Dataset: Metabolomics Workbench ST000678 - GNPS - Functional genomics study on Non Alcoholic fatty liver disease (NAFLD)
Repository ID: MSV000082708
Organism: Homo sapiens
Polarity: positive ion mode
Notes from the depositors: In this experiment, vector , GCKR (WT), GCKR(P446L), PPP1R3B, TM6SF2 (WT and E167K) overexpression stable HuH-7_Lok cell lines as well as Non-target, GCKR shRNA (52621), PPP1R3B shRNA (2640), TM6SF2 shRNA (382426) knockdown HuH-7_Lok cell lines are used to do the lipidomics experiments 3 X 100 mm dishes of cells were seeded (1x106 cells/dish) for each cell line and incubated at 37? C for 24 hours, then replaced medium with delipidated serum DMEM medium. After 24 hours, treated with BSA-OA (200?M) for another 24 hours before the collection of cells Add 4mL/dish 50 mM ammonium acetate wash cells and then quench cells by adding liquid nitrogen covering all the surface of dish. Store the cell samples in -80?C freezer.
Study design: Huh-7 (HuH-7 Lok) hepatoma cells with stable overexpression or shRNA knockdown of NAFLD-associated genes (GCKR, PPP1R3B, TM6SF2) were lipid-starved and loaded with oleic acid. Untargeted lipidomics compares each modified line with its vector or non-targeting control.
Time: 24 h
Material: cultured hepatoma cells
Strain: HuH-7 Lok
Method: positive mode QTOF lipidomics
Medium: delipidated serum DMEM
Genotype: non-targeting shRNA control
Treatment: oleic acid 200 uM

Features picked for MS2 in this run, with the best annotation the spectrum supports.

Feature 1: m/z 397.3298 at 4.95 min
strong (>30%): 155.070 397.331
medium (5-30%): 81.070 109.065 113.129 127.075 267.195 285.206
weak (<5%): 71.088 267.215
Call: C24H45O4+; most likely C24H44O4 as [M+H]+. No structure assigned.
Fragment ions: 81.070 = C6H9+; 109.065 = C7H9O+; 127.075 = C7H11O2+; 155.070 = C8H11O3+; 267.195 = C16H27O3+; 285.206 = C16H29O4+; 397.331 = precursor
Ranked candidates for C24H44O4 [M+H]+: 0.17 bis(2-ethylhexyl) cyclohexane-1,2-dicarboxylate, CCCCC(CC)COC(=O)C1CCCCC1C(=O)OCC(CC)CCCC; 0.13 bis(6-methylheptyl) cyclohexane-1,2-dicarboxylate, CC(C)CCCCCOC(=O)C1CCCCC1C(=O)OCCCCCC(C)C; 0.03 bis(2-ethylhexyl) 2-methyl-5-methylidenehexanedioate, C=C(CCC(C)C(=O)OCC(CC)CCCC)C(=O)OCC(CC)CCCC; 0.67 other

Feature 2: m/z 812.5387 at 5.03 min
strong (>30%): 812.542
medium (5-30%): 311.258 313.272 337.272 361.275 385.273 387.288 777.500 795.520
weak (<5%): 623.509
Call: The ion is C44H79NO10P+. Likely class: Glycerophospholipids.
Fragment ions: 311.258 = C19H35O3+; 313.272 = C19H37O3+; 337.272 = C21H37O3+; 361.275 = C23H37O3+; 387.288 = C25H39O3+; 795.520 = C44H76O10P+; 812.542 = precursor

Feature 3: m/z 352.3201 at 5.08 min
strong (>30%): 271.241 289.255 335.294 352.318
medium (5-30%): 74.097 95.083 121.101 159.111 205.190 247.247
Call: The ion is C22H42NO2+.
Fragment ions: 74.097 = C4H12N+; 121.101 = C9H13+; 271.241 = C20H31+; 289.255 = C20H33O+; 335.294 = C22H39O2+; 352.318 = precursor
Ranked candidates for C22H38O2 [M+NH4]+: 0.14 C=C1CCCC2C1(C)CCC(C)C2(C)CCC(C)CC(=O)OCC; 0.11 CCOC(=O)CC(C)CCC1(C)C(C)CCC2(C)C(C)=CCCC21; 0.75 other
